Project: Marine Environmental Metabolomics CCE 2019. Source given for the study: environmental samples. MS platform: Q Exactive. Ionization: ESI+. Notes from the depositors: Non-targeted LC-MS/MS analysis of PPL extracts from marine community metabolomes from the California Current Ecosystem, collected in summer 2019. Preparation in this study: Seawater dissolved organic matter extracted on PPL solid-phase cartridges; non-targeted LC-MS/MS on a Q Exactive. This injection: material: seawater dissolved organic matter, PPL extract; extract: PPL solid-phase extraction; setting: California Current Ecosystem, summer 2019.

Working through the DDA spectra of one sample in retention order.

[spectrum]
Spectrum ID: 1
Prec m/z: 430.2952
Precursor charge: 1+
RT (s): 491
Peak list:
81.0706 14% <C6H9+>
93.0704 17% <C7H9+>
95.0497 21% <C6H7O+>
95.0861 12% <C7H11+>
96.0813 96% <C6H10N+>
107.0859 14% <C8H11+>
109.0652 22% <C7H9O+>
112.0761 91% <C6H10NO+>
121.1015 13%
430.2954 100% <C26H40NO4+ precursor>
Call: Composition C26H40NO4+; not identified further. (p = 1.00)

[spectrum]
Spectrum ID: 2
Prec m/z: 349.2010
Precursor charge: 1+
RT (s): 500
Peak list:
81.0706 74% <C6H9+>
93.0705 51% <C7H9+>
95.0861 53% <C7H11+>
107.0860 66% <C8H11+>
229.1227 43% <C15H17O2+>
285.1851 45% <C19H25O2+>
313.1802 64% <C20H25O3+>
331.1539 45%
331.1909 93% <C20H27O4+>
349.2010 100% <C20H29O5+ precursor>
Call: Ion C20H29O5+, likely [M+H]+ of C20H28O5; structure open. (p = 0.77)

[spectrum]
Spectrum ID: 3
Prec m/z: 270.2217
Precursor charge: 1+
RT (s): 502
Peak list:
81.0706 6% <C6H9+>
84.0814 9% <C5H10N+>
91.0549 6% <C7H7+>
93.0704 10% <C7H9+>
105.0703 8% <C8H9+>
123.1046 11%
124.1124 8% <C8H14N+>
136.1122 100% <C9H14N+>
145.1014 6%
270.2217 80% <C19H28N+ precursor>
Call: Composition C19H28N+; not identified further. (p = 0.98)

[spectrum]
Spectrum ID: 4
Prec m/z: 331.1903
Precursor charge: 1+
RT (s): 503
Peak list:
81.0706 25% <C6H9+>
93.0705 22% <C7H9+>
107.0860 26% <C8H11+>
123.0444 40% <C7H7O2+>
135.0805 22% <C9H11O+>
267.1746 21% <C19H23O+>
271.1686 21%
285.1850 27% <C19H25O2+>
313.1803 40% <C20H25O3+>
331.1901 100% <C20H27O4+ precursor>
Call: Composition C20H27O4+; not identified further. (p = 1.00)

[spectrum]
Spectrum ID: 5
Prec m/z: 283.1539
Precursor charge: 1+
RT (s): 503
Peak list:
75.0924 43%
81.0706 100% <C6H9+>
82.0739 46%
95.0861 31% <C7H11+>
112.1125 43%
121.1015 46%
147.1171 39% <C11H15+>
173.1326 35% <C13H17+>
212.2204 42%
219.1382 71% <C14H19O2+>
Call: Ion C15H23O5+, likely [M+H]+ of C15H22O5; structure open. (p = 0.96)
